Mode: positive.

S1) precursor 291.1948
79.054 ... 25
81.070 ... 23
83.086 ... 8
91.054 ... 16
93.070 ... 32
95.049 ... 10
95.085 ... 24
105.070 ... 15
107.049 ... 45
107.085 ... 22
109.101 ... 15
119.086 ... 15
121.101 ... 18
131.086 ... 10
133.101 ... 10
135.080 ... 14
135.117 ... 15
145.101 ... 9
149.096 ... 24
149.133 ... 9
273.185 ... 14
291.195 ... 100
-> Composition C18H27O3+; not identified further. RT 12.7 min.
Annotated peaks: 79.054 C6H7+; 81.070 C6H9+; 83.086 C6H11+; 91.054 C7H7+; 93.070 C7H9+; 95.049 C6H7O+; 95.085 C7H11+; 105.070 C8H9+; 107.049 C7H7O+; 107.085 C8H11+; 109.101 C8H13+; 119.086 C9H11+; 121.101 C9H13+; 131.086 C10H11+; 133.101 C10H13+; 135.080 C9H11O+; 135.117 C10H15+; 145.101 C11H13+; 149.096 C10H13O+; 149.133 C11H17+; 273.185 C18H25O2+ (loss of H2O); 291.195 C18H27O3+ precursor

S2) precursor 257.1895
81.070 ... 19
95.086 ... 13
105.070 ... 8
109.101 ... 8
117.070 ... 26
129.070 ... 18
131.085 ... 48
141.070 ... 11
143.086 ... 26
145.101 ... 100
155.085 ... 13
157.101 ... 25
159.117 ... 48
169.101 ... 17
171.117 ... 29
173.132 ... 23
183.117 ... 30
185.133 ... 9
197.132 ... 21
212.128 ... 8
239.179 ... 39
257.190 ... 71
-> Composition C18H25O+; not identified further. RT 12.7 min.
Annotated peaks: 81.070 C6H9+; 95.086 C7H11+; 105.070 C8H9+; 109.101 C8H13+; 117.070 C9H9+; 129.070 C10H9+; 131.085 C10H11+; 141.070 C11H9+; 143.086 C11H11+; 145.101 C11H13+; 155.085 C12H11+; 157.101 C12H13+; 159.117 C12H15+ (loss of C6H10O); 169.101 C13H13+ (loss of C5H12O); 171.117 C13H15+ (loss of C5H10O); 173.132 C13H17+ (loss of C5H8O); 183.117 C14H15+ (loss of C4H10O); 185.133 C14H17+ (loss of C4H8O); 197.132 C15H17+ (loss of C3H8O); 239.179 C18H23+ (loss of H2O); 257.190 C18H25O+ precursor

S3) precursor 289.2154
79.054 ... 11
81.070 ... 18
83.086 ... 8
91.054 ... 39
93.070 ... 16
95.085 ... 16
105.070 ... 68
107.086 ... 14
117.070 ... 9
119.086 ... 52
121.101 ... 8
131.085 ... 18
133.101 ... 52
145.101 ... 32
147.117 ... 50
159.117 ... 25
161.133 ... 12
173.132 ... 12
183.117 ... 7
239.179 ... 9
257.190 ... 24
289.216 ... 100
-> Composition C19H29O2+; not identified further. RT 12.7 min.
Annotated peaks: 79.054 C6H7+; 81.070 C6H9+; 83.086 C6H11+; 91.054 C7H7+; 93.070 C7H9+; 95.085 C7H11+; 105.070 C8H9+; 107.086 C8H11+; 117.070 C9H9+; 119.086 C9H11+; 121.101 C9H13+; 131.085 C10H11+; 133.101 C10H13+; 145.101 C11H13+; 147.117 C11H15+; 159.117 C12H15+; 161.133 C12H17+; 173.132 C13H17+; 239.179 C18H23+ (loss of CH6O2); 257.190 C18H25O+ (loss of CH4O); 289.216 C19H29O2+ precursor

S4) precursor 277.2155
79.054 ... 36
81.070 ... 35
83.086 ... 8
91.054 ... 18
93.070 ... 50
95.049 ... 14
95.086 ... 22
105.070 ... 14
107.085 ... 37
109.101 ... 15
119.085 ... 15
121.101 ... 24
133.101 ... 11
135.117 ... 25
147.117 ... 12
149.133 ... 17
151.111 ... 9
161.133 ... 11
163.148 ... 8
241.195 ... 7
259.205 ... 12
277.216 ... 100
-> Composition C18H29O2+; not identified further. RT 12.8 min.
Annotated peaks: 79.054 C6H7+; 81.070 C6H9+; 83.086 C6H11+; 91.054 C7H7+; 93.070 C7H9+; 95.049 C6H7O+; 95.086 C7H11+; 105.070 C8H9+; 107.085 C8H11+; 109.101 C8H13+; 119.085 C9H11+; 121.101 C9H13+; 133.101 C10H13+; 135.117 C10H15+; 147.117 C11H15+; 149.133 C11H17+; 151.111 C10H15O+; 161.133 C12H17+; 163.148 C12H19+; 241.195 C18H25+ (loss of 2 H2O); 259.205 C18H27O+ (loss of H2O); 277.216 C18H29O2+ precursor

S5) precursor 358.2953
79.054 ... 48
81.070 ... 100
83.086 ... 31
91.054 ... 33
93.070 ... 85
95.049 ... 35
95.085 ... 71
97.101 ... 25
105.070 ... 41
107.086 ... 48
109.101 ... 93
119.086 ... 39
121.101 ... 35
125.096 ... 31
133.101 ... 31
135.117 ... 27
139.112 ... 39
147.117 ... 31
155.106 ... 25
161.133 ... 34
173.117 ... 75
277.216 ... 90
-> Ion formula probably C20H40NO4+. RT 12.7 min.
Annotated peaks: 79.054 C6H7+; 81.070 C6H9+; 83.086 C6H11+; 91.054 C7H7+; 93.070 C7H9+; 95.049 C6H7O+; 95.085 C7H11+; 97.101 C7H13+; 105.070 C8H9+; 107.086 C8H11+; 109.101 C8H13+; 119.086 C9H11+; 121.101 C9H13+; 125.096 C8H13O+; 133.101 C10H13+; 135.117 C10H15+; 139.112 C9H15O+; 147.117 C11H15+; 155.106 C9H15O2+; 161.133 C12H17+; 173.117 C9H17O3+; 277.216 C18H29O2+ (loss of C2H11NO2)

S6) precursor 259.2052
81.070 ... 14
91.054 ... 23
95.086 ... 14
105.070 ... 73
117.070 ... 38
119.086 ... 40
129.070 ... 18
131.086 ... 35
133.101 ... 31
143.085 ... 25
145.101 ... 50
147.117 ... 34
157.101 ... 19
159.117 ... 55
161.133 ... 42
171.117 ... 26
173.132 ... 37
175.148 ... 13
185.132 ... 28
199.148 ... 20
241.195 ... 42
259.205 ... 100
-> Composition C18H27O+; not identified further. Class: Fatty Acyls. RT 12.8 min.
Annotated peaks: 81.070 C6H9+; 91.054 C7H7+; 95.086 C7H11+; 105.070 C8H9+; 117.070 C9H9+; 119.086 C9H11+; 129.070 C10H9+; 131.086 C10H11+; 133.101 C10H13+; 143.085 C11H11+; 145.101 C11H13+; 147.117 C11H15+; 157.101 C12H13+; 159.117 C12H15+; 161.133 C12H17+ (loss of C6H10O); 171.117 C13H15+ (loss of C5H12O); 173.132 C13H17+ (loss of C5H10O); 175.148 C13H19+ (loss of C5H8O); 185.132 C14H17+ (loss of C4H10O); 199.148 C15H19+ (loss of C3H8O); 241.195 C18H25+ (loss of H2O); 259.205 C18H27O+ precursor

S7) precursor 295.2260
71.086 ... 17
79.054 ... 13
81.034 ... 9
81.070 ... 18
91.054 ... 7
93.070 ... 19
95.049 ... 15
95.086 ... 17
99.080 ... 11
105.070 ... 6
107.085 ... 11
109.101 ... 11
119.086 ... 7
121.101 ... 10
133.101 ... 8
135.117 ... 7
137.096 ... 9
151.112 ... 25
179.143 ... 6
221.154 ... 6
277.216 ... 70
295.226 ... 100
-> C18H31O3+; most likely C18H30O3 as [M+H]+. No structure assigned. RT 12.8 min.
Annotated peaks: 71.086 C5H11+; 79.054 C6H7+; 81.034 C5H5O+; 81.070 C6H9+; 91.054 C7H7+; 93.070 C7H9+; 95.049 C6H7O+; 95.086 C7H11+; 99.080 C6H11O+; 105.070 C8H9+; 107.085 C8H11+; 109.101 C8H13+; 119.086 C9H11+; 121.101 C9H13+; 133.101 C10H13+; 135.117 C10H15+; 137.096 C9H13O+; 151.112 C10H15O+; 179.143 C12H19O+; 221.154 C14H21O2+ (loss of C4H10O); 277.216 C18H29O2+ (loss of H2O); 295.226 C18H31O3+ precursor

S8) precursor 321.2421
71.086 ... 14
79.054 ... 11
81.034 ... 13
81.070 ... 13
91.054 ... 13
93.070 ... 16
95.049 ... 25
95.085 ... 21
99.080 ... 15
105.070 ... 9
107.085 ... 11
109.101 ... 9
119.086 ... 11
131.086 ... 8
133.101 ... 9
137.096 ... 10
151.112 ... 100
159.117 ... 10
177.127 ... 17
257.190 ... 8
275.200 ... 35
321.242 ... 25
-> Level 3: related to FA 18:3;O, with +C2H2 (+26.0157 Da). Likely C20H32O3, observed as [M+H]+. The link is tentative. RT 12.7 min.
Annotated peaks: 71.086 C5H11+; 79.054 C6H7+; 81.034 C5H5O+; 81.070 C6H9+; 91.054 C7H7+; 93.070 C7H9+; 95.049 C6H7O+; 95.085 C7H11+; 99.080 C6H11O+; 105.070 C8H9+; 107.085 C8H11+; 109.101 C8H13+; 119.086 C9H11+; 131.086 C10H11+; 133.101 C10H13+; 137.096 C9H13O+; 151.112 C10H15O+; 159.117 C12H15+; 177.127 C12H17O+; 321.242 C20H33O3+ precursor

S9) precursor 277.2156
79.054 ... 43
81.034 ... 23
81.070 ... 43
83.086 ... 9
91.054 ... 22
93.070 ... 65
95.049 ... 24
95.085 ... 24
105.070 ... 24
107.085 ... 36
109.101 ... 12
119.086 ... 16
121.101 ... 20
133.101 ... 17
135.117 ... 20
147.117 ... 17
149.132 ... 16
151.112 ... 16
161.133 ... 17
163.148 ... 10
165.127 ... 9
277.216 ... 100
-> Composition C18H29O2+; not identified further. Possibly formed in the source. RT 12.7 min.
Annotated peaks: 79.054 C6H7+; 81.034 C5H5O+; 81.070 C6H9+; 83.086 C6H11+; 91.054 C7H7+; 93.070 C7H9+; 95.049 C6H7O+; 95.085 C7H11+; 105.070 C8H9+; 107.085 C8H11+; 109.101 C8H13+; 119.086 C9H11+; 121.101 C9H13+; 133.101 C10H13+; 135.117 C10H15+; 147.117 C11H15+; 149.132 C11H17+; 151.112 C10H15O+; 161.133 C12H17+; 163.148 C12H19+; 165.127 C11H17O+; 277.216 C18H29O2+ precursor

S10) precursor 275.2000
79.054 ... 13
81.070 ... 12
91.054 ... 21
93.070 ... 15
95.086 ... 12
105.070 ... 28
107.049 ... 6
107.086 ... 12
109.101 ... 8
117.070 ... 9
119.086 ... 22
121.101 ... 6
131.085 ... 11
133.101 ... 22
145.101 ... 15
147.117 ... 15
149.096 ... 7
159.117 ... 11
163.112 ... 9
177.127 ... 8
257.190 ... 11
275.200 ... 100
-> Composition C18H27O2+; not identified further. RT 12.8 min.
Annotated peaks: 79.054 C6H7+; 81.070 C6H9+; 91.054 C7H7+; 93.070 C7H9+; 95.086 C7H11+; 105.070 C8H9+; 107.049 C7H7O+; 107.086 C8H11+; 109.101 C8H13+; 117.070 C9H9+; 119.086 C9H11+; 121.101 C9H13+; 131.085 C10H11+; 133.101 C10H13+; 145.101 C11H13+; 147.117 C11H15+; 149.096 C10H13O+; 159.117 C12H15+; 163.112 C11H15O+; 177.127 C12H17O+ (loss of C6H10O); 257.190 C18H25O+ (loss of H2O); 275.200 C18H27O2+ precursor

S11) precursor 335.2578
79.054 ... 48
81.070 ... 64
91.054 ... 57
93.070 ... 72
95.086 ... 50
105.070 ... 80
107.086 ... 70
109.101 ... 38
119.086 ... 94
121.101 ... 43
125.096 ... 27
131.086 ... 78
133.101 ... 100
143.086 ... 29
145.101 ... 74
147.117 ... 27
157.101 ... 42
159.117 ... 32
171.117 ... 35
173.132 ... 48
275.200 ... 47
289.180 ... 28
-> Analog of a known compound (CC1=CC(=O)C(=O)C(C)CC(CO)C(C)CC2C=C(C)C2CC1); mass difference +16.0313, +CH4. That gives C21H34O3 ([M+H]+). The scaffold is a hypothesis. RT 12.8 min.
Annotated peaks: 79.054 C6H7+; 81.070 C6H9+; 91.054 C7H7+; 93.070 C7H9+; 95.086 C7H11+; 105.070 C8H9+; 107.086 C8H11+; 109.101 C8H13+; 119.086 C9H11+; 121.101 C9H13+; 125.096 C8H13O+; 131.086 C10H11+; 133.101 C10H13+; 143.086 C11H11+; 145.101 C11H13+; 147.117 C11H15+; 157.101 C12H13+; 159.117 C12H15+; 171.117 C13H15+; 173.132 C13H17+

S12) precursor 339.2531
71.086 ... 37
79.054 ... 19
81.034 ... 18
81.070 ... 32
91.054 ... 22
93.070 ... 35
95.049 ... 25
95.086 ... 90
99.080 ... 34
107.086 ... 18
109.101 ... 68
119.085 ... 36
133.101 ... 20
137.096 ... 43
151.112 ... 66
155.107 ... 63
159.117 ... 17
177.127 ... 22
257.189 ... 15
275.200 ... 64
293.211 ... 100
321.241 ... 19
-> C20H35O4+; most likely C20H34O4 as [M+H]+. No structure assigned. RT 12.8 min.
Annotated peaks: 71.086 C5H11+; 79.054 C6H7+; 81.034 C5H5O+; 81.070 C6H9+; 91.054 C7H7+; 93.070 C7H9+; 95.049 C6H7O+; 95.086 C7H11+; 99.080 C6H11O+; 107.086 C8H11+; 109.101 C8H13+; 119.085 C9H11+; 133.101 C10H13+; 137.096 C9H13O+; 151.112 C10H15O+; 155.107 C9H15O2+; 159.117 C12H15+; 177.127 C12H17O+; 257.189 C18H25O+ (loss of C2H10O3); 275.200 C18H27O2+ (loss of C2H8O2); 293.211 C18H29O3+ (loss of C2H6O); 321.241 C20H33O3+ (loss of H2O)

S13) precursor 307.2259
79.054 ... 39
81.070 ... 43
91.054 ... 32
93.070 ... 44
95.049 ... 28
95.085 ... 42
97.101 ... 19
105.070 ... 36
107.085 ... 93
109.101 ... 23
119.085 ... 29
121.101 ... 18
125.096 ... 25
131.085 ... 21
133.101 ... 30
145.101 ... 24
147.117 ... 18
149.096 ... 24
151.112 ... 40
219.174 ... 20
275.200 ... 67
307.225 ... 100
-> Composition C19H31O3+; not identified further. RT 12.7 min.
Annotated peaks: 79.054 C6H7+; 81.070 C6H9+; 91.054 C7H7+; 93.070 C7H9+; 95.049 C6H7O+; 95.085 C7H11+; 97.101 C7H13+; 105.070 C8H9+; 107.085 C8H11+; 109.101 C8H13+; 119.085 C9H11+; 121.101 C9H13+; 125.096 C8H13O+; 131.085 C10H11+; 133.101 C10H13+; 145.101 C11H13+; 147.117 C11H15+; 149.096 C10H13O+; 151.112 C10H15O+; 219.174 C15H23O+ (loss of C4H8O2); 275.200 C18H27O2+ (loss of CH4O); 307.225 C19H31O3+ precursor

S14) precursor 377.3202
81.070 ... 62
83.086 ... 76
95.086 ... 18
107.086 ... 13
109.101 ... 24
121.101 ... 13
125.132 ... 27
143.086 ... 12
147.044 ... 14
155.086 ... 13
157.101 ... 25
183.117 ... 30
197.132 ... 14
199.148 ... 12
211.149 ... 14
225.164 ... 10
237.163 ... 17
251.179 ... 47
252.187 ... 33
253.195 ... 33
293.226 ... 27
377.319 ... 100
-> Composition C28H41+; not identified further. RT 12.8 min.
Annotated peaks: 81.070 C6H9+; 83.086 C6H11+; 95.086 C7H11+; 107.086 C8H11+; 109.101 C8H13+; 121.101 C9H13+; 125.132 C9H17+; 143.086 C11H11+; 155.086 C12H11+; 157.101 C12H13+; 183.117 C14H15+; 197.132 C15H17+; 199.148 C15H19+; 211.149 C16H19+; 225.164 C17H21+; 237.163 C18H21+; 251.179 C19H23+; 252.187 C19H24+•; 253.195 C19H25+; 293.226 C22H29+ (loss of C6H12); 377.319 C28H41+ precursor
Chance of each structure: CC(C)C(C)C=CC(C)C1CCC2C3=CC=C4C=CCCC4(C)C3=CCC21C as [M+H]+, p=0.10; 1alpha-hydroxyvitamin D2, C=C1C(=CC=C2CCCC3(C)C2CCC3C(C)C=CC(C)C(C)C)CC(O)CC1O as [M+H-2H2O]+, p=0.03; none of these, p=0.87

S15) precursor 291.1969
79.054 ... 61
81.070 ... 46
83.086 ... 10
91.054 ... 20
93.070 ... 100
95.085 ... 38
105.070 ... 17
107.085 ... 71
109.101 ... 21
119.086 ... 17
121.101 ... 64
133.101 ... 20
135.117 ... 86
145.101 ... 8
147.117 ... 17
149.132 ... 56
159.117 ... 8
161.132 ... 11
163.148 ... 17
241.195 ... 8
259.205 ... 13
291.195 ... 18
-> Composition C18H27O3+; not identified further. RT 12.8 min.
Annotated peaks: 79.054 C6H7+; 81.070 C6H9+; 83.086 C6H11+; 91.054 C7H7+; 93.070 C7H9+; 95.085 C7H11+; 105.070 C8H9+; 107.085 C8H11+; 109.101 C8H13+; 119.086 C9H11+; 121.101 C9H13+; 133.101 C10H13+; 135.117 C10H15+; 145.101 C11H13+; 147.117 C11H15+; 149.132 C11H17+; 159.117 C12H15+; 161.132 C12H17+; 163.148 C12H19+; 291.195 C18H27O3+ precursor

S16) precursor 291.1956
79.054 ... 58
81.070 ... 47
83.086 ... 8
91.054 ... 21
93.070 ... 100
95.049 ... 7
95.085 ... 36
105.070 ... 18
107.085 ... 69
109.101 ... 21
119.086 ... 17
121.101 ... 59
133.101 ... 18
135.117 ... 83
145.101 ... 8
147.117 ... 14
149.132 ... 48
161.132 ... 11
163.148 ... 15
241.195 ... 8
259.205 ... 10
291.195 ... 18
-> Composition C18H27O3+; not identified further. RT 12.8 min.
Annotated peaks: 79.054 C6H7+; 81.070 C6H9+; 83.086 C6H11+; 91.054 C7H7+; 93.070 C7H9+; 95.049 C6H7O+; 95.085 C7H11+; 105.070 C8H9+; 107.085 C8H11+; 109.101 C8H13+; 119.086 C9H11+; 121.101 C9H13+; 133.101 C10H13+; 135.117 C10H15+; 145.101 C11H13+; 147.117 C11H15+; 149.132 C11H17+; 161.132 C12H17+; 163.148 C12H19+; 291.195 C18H27O3+ precursor

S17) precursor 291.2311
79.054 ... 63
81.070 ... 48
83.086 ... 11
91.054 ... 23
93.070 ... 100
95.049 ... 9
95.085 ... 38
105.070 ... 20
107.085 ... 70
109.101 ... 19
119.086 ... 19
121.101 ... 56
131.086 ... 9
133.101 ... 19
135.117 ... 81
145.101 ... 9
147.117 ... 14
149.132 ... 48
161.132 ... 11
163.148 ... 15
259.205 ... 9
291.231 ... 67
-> Composition C19H31O2+; not identified further. RT 12.8 min.
Annotated peaks: 79.054 C6H7+; 81.070 C6H9+; 83.086 C6H11+; 91.054 C7H7+; 93.070 C7H9+; 95.049 C6H7O+; 95.085 C7H11+; 105.070 C8H9+; 107.085 C8H11+; 109.101 C8H13+; 119.086 C9H11+; 121.101 C9H13+; 131.086 C10H11+; 133.101 C10H13+; 135.117 C10H15+; 145.101 C11H13+; 147.117 C11H15+; 149.132 C11H17+; 161.132 C12H17+; 163.148 C12H19+; 259.205 C18H27O+ (loss of CH4O); 291.231 C19H31O2+ precursor

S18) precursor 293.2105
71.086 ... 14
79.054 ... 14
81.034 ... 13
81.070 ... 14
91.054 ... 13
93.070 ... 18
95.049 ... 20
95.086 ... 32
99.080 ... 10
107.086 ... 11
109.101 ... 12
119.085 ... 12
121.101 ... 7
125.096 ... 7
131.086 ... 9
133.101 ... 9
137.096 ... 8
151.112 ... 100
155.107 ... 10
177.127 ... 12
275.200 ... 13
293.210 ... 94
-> Composition C18H29O3+; not identified further. RT 12.8 min.
Annotated peaks: 71.086 C5H11+; 79.054 C6H7+; 81.034 C5H5O+; 81.070 C6H9+; 91.054 C7H7+; 93.070 C7H9+; 95.049 C6H7O+; 95.086 C7H11+; 99.080 C6H11O+; 107.086 C8H11+; 109.101 C8H13+; 119.085 C9H11+; 121.101 C9H13+; 125.096 C8H13O+; 131.086 C10H11+; 133.101 C10H13+; 137.096 C9H13O+; 151.112 C10H15O+; 155.107 C9H15O2+; 177.127 C12H17O+; 275.200 C18H27O2+ (loss of H2O); 293.210 C18H29O3+ precursor

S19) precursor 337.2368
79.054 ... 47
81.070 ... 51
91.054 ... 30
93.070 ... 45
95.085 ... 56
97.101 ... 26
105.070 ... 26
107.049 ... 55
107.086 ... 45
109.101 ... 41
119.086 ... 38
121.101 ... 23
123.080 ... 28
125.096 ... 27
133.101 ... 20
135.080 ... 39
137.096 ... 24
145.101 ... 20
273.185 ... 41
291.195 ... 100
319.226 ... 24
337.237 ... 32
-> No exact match. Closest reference: FA 18:3;O2 ([M+H-H2O]+ 293.2111), shifted by +44.0262 (+C2H4O). That gives C20H33O4+. The formula is firmer than the structure. RT 12.8 min.
Annotated peaks: 79.054 C6H7+; 81.070 C6H9+; 91.054 C7H7+; 93.070 C7H9+; 95.085 C7H11+; 97.101 C7H13+; 105.070 C8H9+; 107.049 C7H7O+; 107.086 C8H11+; 109.101 C8H13+; 119.086 C9H11+; 121.101 C9H13+; 123.080 C8H11O+; 125.096 C8H13O+; 133.101 C10H13+; 135.080 C9H11O+; 137.096 C9H13O+; 145.101 C11H13+; 319.226 C20H31O3+ (loss of H2O); 337.237 C20H33O4+ precursor

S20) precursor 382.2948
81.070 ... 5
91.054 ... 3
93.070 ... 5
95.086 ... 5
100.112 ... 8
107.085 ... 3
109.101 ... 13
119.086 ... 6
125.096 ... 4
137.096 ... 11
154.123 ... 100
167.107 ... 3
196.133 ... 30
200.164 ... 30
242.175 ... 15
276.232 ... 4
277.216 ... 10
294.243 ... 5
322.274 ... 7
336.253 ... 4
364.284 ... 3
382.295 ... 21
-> Composition C22H40NO4+; not identified further. RT 12.8 min.
Annotated peaks: 81.070 C6H9+; 93.070 C7H9+; 95.086 C7H11+; 100.112 C6H14N+; 109.101 C8H13+; 119.086 C9H11+; 137.096 C9H13O+; 154.123 C9H16NO+; 196.133 C11H18NO2+; 200.164 C11H22NO2+; 242.175 C13H24NO3+; 277.216 C18H29O2+; 294.243 C18H32NO2+ (loss of C4H8O2); 322.274 C20H36NO2+ (loss of C2H4O2); 382.295 C22H40NO4+ precursor

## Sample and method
Organism: Solanum lycopersicum
Mass spectrometer: Q Exactive
Material: Seedling
Extract: methanol-water (1:1)
Time: 48h
Method: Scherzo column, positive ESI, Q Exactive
Data set: Tomato Endophyte Positive Mode
